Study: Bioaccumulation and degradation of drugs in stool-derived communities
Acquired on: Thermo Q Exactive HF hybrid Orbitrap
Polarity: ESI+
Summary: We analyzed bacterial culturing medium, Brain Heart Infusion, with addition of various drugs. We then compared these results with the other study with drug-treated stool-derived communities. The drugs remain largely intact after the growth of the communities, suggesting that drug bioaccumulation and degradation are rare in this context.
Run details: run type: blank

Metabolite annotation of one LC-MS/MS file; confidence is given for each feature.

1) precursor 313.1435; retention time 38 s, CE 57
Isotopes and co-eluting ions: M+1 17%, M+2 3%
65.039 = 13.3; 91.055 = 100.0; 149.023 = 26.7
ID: The ion is C19H21O4+.
Fragment ions: m/z 65.039 C5H5+; m/z 91.055 C7H7+; m/z 149.023 C8H5O3+

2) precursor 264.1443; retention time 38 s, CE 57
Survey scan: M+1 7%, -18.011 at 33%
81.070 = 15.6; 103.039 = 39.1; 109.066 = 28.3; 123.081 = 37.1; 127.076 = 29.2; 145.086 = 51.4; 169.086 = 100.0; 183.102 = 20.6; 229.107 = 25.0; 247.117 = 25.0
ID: Likely formula C11H18O6 ([M+NH4]+, ion C11H22NO6+).
Fragment ions: m/z 81.070 C6H9+; m/z 103.039 C4H7O3+; m/z 109.066 C7H9O+; m/z 123.081 C8H11O+; m/z 127.076 C7H11O2+; m/z 145.086 C7H13O3+; m/z 169.086 C9H13O3+; m/z 183.102 C10H15O3+

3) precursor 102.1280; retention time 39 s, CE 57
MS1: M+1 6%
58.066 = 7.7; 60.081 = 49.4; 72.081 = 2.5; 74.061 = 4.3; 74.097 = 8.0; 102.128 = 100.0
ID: The ion is C6H16N+. Class: Organonitrogen compounds.
Fragment ions: m/z 58.066 C3H8N+; m/z 60.081 C3H10N+; m/z 72.081 C4H10N+; m/z 74.097 C4H12N+; m/z 102.128 precursor

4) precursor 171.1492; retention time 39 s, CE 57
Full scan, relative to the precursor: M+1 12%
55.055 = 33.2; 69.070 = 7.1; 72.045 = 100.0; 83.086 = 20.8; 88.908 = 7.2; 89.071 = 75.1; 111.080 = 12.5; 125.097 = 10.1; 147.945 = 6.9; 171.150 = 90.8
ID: Likely formula C9H18N2O ([M+H]+, ion C9H19N2O+).
Possible structures for C9H18N2O [M+H]+ (probability): 0.35 3-Cyclohexyl-1,1-dimethylurea, CN(C)C(=O)NC1CCCCC1; 0.65 none of these
Fragment ions: m/z 55.055 C4H7+; m/z 69.070 C5H9+; m/z 72.045 C3H6NO+; m/z 83.086 C6H11+; m/z 89.071 C3H9N2O+; m/z 111.080 C7H11O+; m/z 125.097 C8H13O+; m/z 171.150 precursor

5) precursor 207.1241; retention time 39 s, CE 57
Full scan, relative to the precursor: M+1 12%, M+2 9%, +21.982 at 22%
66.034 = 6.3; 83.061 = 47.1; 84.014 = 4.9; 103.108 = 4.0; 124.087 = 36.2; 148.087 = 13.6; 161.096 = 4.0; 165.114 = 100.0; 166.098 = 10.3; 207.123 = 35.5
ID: Likely formula C10H14N4O ([M+H]+, ion C10H15N4O+).
Fragment ions: m/z 66.034 C4H4N+; m/z 83.061 C4H7N2+; m/z 124.087 C6H10N3+; m/z 148.087 C8H10N3+; m/z 165.114 C8H13N4+; m/z 166.098 C8H12N3O+; m/z 207.123 precursor

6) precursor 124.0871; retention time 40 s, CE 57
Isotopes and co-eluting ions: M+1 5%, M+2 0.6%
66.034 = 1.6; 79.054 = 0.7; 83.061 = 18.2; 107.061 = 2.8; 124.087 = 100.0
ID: The ion is C6H10N3+.
Fragment ions: m/z 66.034 C4H4N+; m/z 83.061 C4H7N2+; m/z 107.061 C6H7N2+; m/z 124.087 precursor

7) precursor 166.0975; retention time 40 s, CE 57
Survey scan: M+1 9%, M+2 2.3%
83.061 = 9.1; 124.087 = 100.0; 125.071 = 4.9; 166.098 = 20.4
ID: Likely formula C8H11N3O ([M+H]+, ion C8H12N3O+).
Possible structures for C8H11N3O [M+H]+ (probability): 0.05 N-(4,6-dimethylpyrimidin-2-yl)acetamide, CC(=O)Nc1nc(C)cc(C)n1; 0.05 N-(2,5-dimethylpyrimidin-4-yl)acetamide, CC(=O)Nc1nc(C)ncc1C (in silico); 0.90 none of these
Fragment ions: m/z 83.061 C4H7N2+; m/z 124.087 C6H10N3+; m/z 125.071 C6H9N2O+; m/z 166.098 precursor

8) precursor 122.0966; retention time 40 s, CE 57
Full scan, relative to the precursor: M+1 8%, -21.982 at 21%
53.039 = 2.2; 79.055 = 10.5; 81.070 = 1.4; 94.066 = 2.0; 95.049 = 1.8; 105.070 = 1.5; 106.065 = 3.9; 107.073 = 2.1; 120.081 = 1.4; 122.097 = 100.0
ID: Likely formula C8H11N ([M+H]+, ion C8H12N+).
Possible structures for C8H11N [M+H]+ (probability): 0.48 2,4,6-Trimethylpyridine, Cc1cc(C)nc(C)c1; 0.06 2,3,6-trimethylpyridine, Cc1ccc(C)c(C)n1; 0.46 none of these
Fragment ions: m/z 53.039 C4H5+; m/z 79.055 C6H7+; m/z 81.070 C6H9+; m/z 94.066 C6H8N+; m/z 105.070 C8H9+; m/z 106.065 C7H8N+; m/z 107.073 C7H9N+•; m/z 122.097 precursor

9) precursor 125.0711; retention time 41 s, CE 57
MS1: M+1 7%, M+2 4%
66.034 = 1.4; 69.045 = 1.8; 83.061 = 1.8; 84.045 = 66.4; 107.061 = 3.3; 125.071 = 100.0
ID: The ion is C6H9N2O+.
Fragment ions: m/z 84.045 C4H6NO+; m/z 107.061 C6H7N2+; m/z 125.071 precursor

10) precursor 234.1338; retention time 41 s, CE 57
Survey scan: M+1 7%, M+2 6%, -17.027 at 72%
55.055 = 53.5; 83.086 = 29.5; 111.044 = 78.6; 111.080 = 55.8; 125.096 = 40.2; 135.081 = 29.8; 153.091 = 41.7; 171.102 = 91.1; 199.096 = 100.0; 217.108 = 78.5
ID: Likely formula C10H16O5 ([M+NH4]+, ion C10H20NO5+).
Fragment ions: m/z 55.055 C4H7+; m/z 83.086 C6H11+; m/z 111.044 C6H7O2+; m/z 111.080 C7H11O+; m/z 125.096 C8H13O+; m/z 135.081 C9H11O+; m/z 153.091 C9H13O2+; m/z 171.102 C9H15O3+; m/z 199.096 C10H15O4+; m/z 217.108 C10H17O5+

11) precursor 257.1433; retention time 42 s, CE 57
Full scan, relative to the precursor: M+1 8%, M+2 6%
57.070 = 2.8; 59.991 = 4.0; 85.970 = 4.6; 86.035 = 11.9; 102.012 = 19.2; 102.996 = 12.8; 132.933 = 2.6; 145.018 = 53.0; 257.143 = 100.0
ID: Likely formula C11H20N4OS ([M+H]+, ion C11H21N4OS+).
Possible structures for C11H20N4OS [M+H]+ (probability): 0.10 CCCCCCCCSc1nc(N)[nH]c(=O)n1 (in silico); 0.04 CCCCCCCCOc1nc(=S)nc(N)[nH]1 (in silico); 0.86 none of these
Fragment ions: m/z 57.070 C4H9+; m/z 59.991 CH2NS+; m/z 85.970 C2NOS+; m/z 102.996 C2H3N2OS+; m/z 257.143 precursor

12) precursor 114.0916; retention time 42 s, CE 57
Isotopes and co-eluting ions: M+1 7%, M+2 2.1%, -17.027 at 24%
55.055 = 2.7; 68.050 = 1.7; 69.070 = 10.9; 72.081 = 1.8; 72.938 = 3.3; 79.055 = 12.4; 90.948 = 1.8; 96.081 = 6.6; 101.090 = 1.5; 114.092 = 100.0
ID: The ion is C6H12NO+.
Fragment ions: m/z 55.055 C4H7+; m/z 68.050 C4H6N+; m/z 69.070 C5H9+; m/z 72.081 C4H10N+; m/z 79.055 C6H7+; m/z 96.081 C6H10N+; m/z 114.092 precursor

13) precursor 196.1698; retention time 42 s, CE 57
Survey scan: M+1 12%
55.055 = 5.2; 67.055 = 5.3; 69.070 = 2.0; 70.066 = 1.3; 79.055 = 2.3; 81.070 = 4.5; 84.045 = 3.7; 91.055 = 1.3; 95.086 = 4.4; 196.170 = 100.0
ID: Likely formula C12H21NO ([M+H]+, ion C12H22NO+).
Possible structures for C12H21NO [M+H]+ (probability): 0.16 5-[(E)-oct-1-enyl]pyrrolidin-2-one, CCCCCCC=CC1CCC(=O)N1; 0.84 none of these
Fragment ions: m/z 55.055 C4H7+; m/z 67.055 C5H7+; m/z 69.070 C5H9+; m/z 70.066 C4H8N+; m/z 79.055 C6H7+; m/z 81.070 C6H9+; m/z 84.045 C4H6NO+; m/z 91.055 C7H7+; m/z 95.086 C7H11+; m/z 196.170 precursor

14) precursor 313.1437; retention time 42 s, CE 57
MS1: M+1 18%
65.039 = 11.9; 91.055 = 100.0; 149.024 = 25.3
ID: The ion is C19H21O4+.
Fragment ions: m/z 65.039 C5H5+; m/z 91.055 C7H7+; m/z 149.024 C8H5O3+

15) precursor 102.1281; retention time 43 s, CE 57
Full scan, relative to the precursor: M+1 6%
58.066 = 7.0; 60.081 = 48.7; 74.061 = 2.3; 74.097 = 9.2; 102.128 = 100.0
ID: The ion is C6H16N+.
Fragment ions: m/z 58.066 C3H8N+; m/z 60.081 C3H10N+; m/z 74.097 C4H12N+; m/z 102.128 precursor

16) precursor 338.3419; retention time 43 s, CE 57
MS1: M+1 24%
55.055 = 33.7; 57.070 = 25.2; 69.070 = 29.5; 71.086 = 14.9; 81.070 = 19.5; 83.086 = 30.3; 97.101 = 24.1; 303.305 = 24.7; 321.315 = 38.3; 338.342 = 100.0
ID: C22H43NO, [M+H]+: FA 22:1 amide or an isomer (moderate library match).
Fragment ions: m/z 55.055 C4H7+; m/z 57.070 C4H9+; m/z 69.070 C5H9+; m/z 71.086 C5H11+; m/z 81.070 C6H9+; m/z 83.086 C6H11+; m/z 97.101 C7H13+; m/z 303.305 C22H39+; m/z 321.315 C22H41O+; m/z 338.342 precursor

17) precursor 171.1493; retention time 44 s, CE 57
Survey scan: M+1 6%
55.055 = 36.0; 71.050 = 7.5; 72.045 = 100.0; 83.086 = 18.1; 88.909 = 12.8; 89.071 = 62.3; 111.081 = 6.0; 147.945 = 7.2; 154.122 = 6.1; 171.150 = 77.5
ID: Likely formula C9H18N2O ([M+H]+, ion C9H19N2O+).
Possible structures for C9H18N2O [M+H]+ (probability): 0.36 3-Cyclohexyl-1,1-dimethylurea, CN(C)C(=O)NC1CCCCC1; 0.64 none of these
Fragment ions: m/z 55.055 C4H7+; m/z 71.050 C4H7O+; m/z 72.045 C3H6NO+; m/z 83.086 C6H11+; m/z 89.071 C3H9N2O+; m/z 111.081 C7H11O+; m/z 154.122 C9H16NO+; m/z 171.150 precursor

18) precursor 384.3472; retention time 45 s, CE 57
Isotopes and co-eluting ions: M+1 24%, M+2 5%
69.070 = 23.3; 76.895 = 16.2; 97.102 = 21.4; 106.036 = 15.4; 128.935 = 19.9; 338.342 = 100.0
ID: The ion is C23H46NO3+.
Possible structures for C23H45NO3 [M+H]+ (probability): 0.21 Serinolamide A, CCCCCCCCCCCCCC=CCCC(=O)N(C)C(CO)COC; 0.79 none of these
Fragment ions: m/z 69.070 C5H9+; m/z 97.102 C7H13+; m/z 338.342 C22H44NO+

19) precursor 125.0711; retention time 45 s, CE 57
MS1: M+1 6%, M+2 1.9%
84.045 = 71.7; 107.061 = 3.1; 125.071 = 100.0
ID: The ion is C6H9N2O+.
Fragment ions: m/z 84.045 C4H6NO+; m/z 107.061 C6H7N2+; m/z 125.071 precursor

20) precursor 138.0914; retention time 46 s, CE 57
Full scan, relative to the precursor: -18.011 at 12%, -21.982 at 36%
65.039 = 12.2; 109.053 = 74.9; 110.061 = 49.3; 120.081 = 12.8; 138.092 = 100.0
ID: Likely formula C8H11NO ([M+H]+, ion C8H12NO+).
Possible structures for C8H11NO [M+H]+ (probability): 0.14 o-phenetidine, CCOc1ccccc1N; 0.14 p-phenetidine, CCOc1ccc(N)cc1; 0.03 3-ethoxyaniline, CCOc1cccc(N)c1; 0.69 none of these
Fragment ions: m/z 65.039 C5H5+; m/z 109.053 C6H7NO+•; m/z 110.061 C6H8NO+; m/z 120.081 C8H10N+; m/z 138.092 precursor

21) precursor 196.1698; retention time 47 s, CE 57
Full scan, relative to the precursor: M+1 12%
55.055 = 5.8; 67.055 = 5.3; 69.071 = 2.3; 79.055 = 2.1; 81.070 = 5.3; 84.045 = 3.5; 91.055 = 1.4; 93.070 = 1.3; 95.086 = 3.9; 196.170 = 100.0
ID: Likely formula C12H21NO ([M+H]+, ion C12H22NO+).
Possible structures for C12H21NO [M+H]+ (probability): 0.16 5-[(E)-oct-1-enyl]pyrrolidin-2-one, CCCCCCC=CC1CCC(=O)N1; 0.84 none of these
Fragment ions: m/z 55.055 C4H7+; m/z 67.055 C5H7+; m/z 69.071 C5H9+; m/z 79.055 C6H7+; m/z 81.070 C6H9+; m/z 84.045 C4H6NO+; m/z 91.055 C7H7+; m/z 93.070 C7H9+; m/z 95.086 C7H11+; m/z 196.170 precursor

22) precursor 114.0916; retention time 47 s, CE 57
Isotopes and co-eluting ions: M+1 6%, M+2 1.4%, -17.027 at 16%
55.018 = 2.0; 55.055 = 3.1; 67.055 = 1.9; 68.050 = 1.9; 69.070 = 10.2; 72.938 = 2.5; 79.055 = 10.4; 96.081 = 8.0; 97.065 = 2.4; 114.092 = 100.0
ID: The ion is C6H12NO+.
Fragment ions: m/z 55.018 C3H3O+; m/z 55.055 C4H7+; m/z 67.055 C5H7+; m/z 68.050 C4H6N+; m/z 69.070 C5H9+; m/z 79.055 C6H7+; m/z 96.081 C6H10N+; m/z 97.065 C6H9O+; m/z 114.092 precursor

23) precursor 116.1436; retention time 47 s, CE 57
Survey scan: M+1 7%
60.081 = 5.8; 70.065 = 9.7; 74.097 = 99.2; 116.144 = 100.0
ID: The ion is C7H18N+. Class: Organonitrogen compounds.
Possible structures for C7H17N [M+H]+ (probability): 0.30 CCCN(CC)CC; 0.04 N-methyl-N-propan-2-ylpropan-2-amine, CC(C)N(C)C(C)C; 0.03 N-methyl-N-propan-2-ylpropan-1-amine, CCCN(C)C(C)C; 0.63 none of these
Fragment ions: m/z 60.081 C3H10N+; m/z 74.097 C4H12N+; m/z 116.144 precursor

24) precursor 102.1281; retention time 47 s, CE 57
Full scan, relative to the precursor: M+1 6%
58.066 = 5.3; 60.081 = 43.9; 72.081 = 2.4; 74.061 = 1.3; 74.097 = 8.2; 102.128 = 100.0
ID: The ion is C6H16N+.
Fragment ions: m/z 58.066 C3H8N+; m/z 60.081 C3H10N+; m/z 72.081 C4H10N+; m/z 74.097 C4H12N+; m/z 102.128 precursor

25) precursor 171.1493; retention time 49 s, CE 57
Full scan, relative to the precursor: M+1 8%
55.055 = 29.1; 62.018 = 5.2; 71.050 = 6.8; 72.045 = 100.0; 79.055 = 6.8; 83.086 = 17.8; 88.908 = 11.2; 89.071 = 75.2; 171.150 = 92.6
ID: Likely formula C9H18N2O ([M+H]+, ion C9H19N2O+).
Possible structures for C9H18N2O [M+H]+ (probability): 0.36 3-Cyclohexyl-1,1-dimethylurea, CN(C)C(=O)NC1CCCCC1; 0.64 none of these
Fragment ions: m/z 55.055 C4H7+; m/z 71.050 C4H7O+; m/z 72.045 C3H6NO+; m/z 79.055 C6H7+; m/z 83.086 C6H11+; m/z 89.071 C3H9N2O+; m/z 171.150 precursor

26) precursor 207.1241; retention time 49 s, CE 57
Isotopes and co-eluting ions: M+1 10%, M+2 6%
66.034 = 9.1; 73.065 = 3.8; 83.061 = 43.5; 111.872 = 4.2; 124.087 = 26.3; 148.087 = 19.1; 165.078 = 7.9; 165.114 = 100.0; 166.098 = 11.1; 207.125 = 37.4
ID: Likely formula C10H14N4O ([M+H]+, ion C10H15N4O+).
Fragment ions: m/z 66.034 C4H4N+; m/z 83.061 C4H7N2+; m/z 124.087 C6H10N3+; m/z 148.087 C8H10N3+; m/z 165.078 C7H9N4O+; m/z 165.114 C8H13N4+; m/z 166.098 C8H12N3O+; m/z 207.125 precursor

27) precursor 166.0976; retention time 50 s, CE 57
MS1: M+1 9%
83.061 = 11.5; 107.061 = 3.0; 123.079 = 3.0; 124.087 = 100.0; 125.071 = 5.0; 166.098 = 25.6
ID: Likely formula C8H11N3O ([M+H]+, ion C8H12N3O+). Class: Organonitrogen compounds.
Fragment ions: m/z 83.061 C4H7N2+; m/z 124.087 C6H10N3+; m/z 125.071 C6H9N2O+; m/z 166.098 precursor

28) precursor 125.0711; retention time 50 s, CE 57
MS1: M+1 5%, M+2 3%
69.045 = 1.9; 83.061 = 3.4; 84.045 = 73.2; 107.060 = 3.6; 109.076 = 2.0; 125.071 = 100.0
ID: The ion is C6H9N2O+.
Fragment ions: m/z 83.061 C4H7N2+; m/z 84.045 C4H6NO+; m/z 107.060 C6H7N2+; m/z 125.071 precursor

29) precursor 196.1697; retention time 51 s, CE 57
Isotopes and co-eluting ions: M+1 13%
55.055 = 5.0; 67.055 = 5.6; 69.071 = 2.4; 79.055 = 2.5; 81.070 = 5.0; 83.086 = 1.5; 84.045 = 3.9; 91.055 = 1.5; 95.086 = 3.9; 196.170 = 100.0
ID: Likely formula C12H21NO ([M+H]+, ion C12H22NO+).
Possible structures for C12H21NO [M+H]+ (probability): 0.16 5-[(E)-oct-1-enyl]pyrrolidin-2-one, CCCCCCC=CC1CCC(=O)N1; 0.84 none of these
Fragment ions: m/z 55.055 C4H7+; m/z 67.055 C5H7+; m/z 69.071 C5H9+; m/z 79.055 C6H7+; m/z 81.070 C6H9+; m/z 83.086 C6H11+; m/z 84.045 C4H6NO+; m/z 91.055 C7H7+; m/z 95.086 C7H11+; m/z 196.170 precursor

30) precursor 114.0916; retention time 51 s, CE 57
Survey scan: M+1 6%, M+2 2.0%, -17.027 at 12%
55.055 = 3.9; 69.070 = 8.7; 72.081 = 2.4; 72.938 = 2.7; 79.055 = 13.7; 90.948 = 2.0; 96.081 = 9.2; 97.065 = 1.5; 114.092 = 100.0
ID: The ion is C6H12NO+.
Fragment ions: m/z 55.055 C4H7+; m/z 69.070 C5H9+; m/z 72.081 C4H10N+; m/z 79.055 C6H7+; m/z 96.081 C6H10N+; m/z 97.065 C6H9O+; m/z 114.092 precursor

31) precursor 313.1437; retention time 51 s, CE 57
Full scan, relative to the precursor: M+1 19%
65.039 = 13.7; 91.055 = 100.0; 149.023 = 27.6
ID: The ion is C19H21O4+.
Fragment ions: m/z 65.039 C5H5+; m/z 91.055 C7H7+; m/z 149.023 C8H5O3+

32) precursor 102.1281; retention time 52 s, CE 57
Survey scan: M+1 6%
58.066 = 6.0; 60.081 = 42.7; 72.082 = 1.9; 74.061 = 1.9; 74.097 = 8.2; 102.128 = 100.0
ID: The ion is C6H16N+.
Fragment ions: m/z 58.066 C3H8N+; m/z 60.081 C3H10N+; m/z 72.082 C4H10N+; m/z 74.097 C4H12N+; m/z 102.128 precursor

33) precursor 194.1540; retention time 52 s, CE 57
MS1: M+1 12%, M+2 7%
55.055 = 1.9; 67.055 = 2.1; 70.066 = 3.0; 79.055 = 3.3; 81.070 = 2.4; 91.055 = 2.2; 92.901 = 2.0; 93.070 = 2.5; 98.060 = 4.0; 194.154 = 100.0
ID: Likely formula C12H19NO ([M+H]+, ion C12H20NO+).
Possible structures for C12H19NO [M+H]+ (probability): 0.15 1-azatricyclo[7.3.1.05,13]tridecan-2-one, O=C1CCC2CCCC3CCCN1C32; 0.06 4-methyl-9-azatricyclo[7.3.0.03,5]dodecan-8-one, CC1C2CCC(=O)N3CCCC3CC12; 0.05 C=CCC1CCCC(=O)N2CCCC12; 0.74 none of these
Fragment ions: m/z 55.055 C4H7+; m/z 67.055 C5H7+; m/z 70.066 C4H8N+; m/z 79.055 C6H7+; m/z 81.070 C6H9+; m/z 91.055 C7H7+; m/z 93.070 C7H9+; m/z 98.060 C5H8NO+; m/z 194.154 precursor

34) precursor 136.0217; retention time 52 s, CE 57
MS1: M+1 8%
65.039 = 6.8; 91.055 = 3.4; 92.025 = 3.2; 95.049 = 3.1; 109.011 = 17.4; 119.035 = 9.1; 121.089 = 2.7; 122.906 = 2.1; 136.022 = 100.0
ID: The ion is C7H6NS+. Class: Benzothiazoles.
Fragment ions: m/z 65.039 C5H5+; m/z 109.011 C6H5S+; m/z 136.022 precursor

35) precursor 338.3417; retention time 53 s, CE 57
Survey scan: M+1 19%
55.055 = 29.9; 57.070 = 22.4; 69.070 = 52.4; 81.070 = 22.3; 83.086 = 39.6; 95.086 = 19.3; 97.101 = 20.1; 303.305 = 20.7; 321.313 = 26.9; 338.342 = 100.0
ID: The ion is C22H44NO+.
Fragment ions: m/z 55.055 C4H7+; m/z 57.070 C4H9+; m/z 69.070 C5H9+; m/z 81.070 C6H9+; m/z 83.086 C6H11+; m/z 95.086 C7H11+; m/z 97.101 C7H13+; m/z 303.305 C22H39+; m/z 338.342 precursor

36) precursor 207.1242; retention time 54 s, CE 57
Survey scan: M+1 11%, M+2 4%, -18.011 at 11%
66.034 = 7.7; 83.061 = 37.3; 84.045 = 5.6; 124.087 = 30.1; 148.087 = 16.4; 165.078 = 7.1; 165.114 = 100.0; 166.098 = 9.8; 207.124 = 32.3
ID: The ion is C10H15N4O+.
Fragment ions: m/z 66.034 C4H4N+; m/z 83.061 C4H7N2+; m/z 84.045 C4H6NO+; m/z 124.087 C6H10N3+; m/z 148.087 C8H10N3+; m/z 165.078 C7H9N4O+; m/z 165.114 C8H13N4+; m/z 166.098 C8H12N3O+; m/z 207.124 precursor

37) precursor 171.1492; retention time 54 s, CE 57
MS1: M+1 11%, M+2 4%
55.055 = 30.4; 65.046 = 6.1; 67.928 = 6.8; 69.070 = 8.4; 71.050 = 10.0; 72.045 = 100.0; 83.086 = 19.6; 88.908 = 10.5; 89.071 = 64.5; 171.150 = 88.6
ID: Likely formula C9H18N2O ([M+H]+, ion C9H19N2O+).
Possible structures for C9H18N2O [M+H]+ (probability): 0.35 3-Cyclohexyl-1,1-dimethylurea, CN(C)C(=O)NC1CCCCC1; 0.65 none of these
Fragment ions: m/z 55.055 C4H7+; m/z 69.070 C5H9+; m/z 71.050 C4H7O+; m/z 72.045 C3H6NO+; m/z 83.086 C6H11+; m/z 89.071 C3H9N2O+; m/z 171.150 precursor

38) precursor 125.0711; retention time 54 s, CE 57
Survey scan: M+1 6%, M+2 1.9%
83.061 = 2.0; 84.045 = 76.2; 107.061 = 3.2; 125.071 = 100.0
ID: The ion is C6H9N2O+.
Fragment ions: m/z 84.045 C4H6NO+; m/z 107.061 C6H7N2+; m/z 125.071 precursor
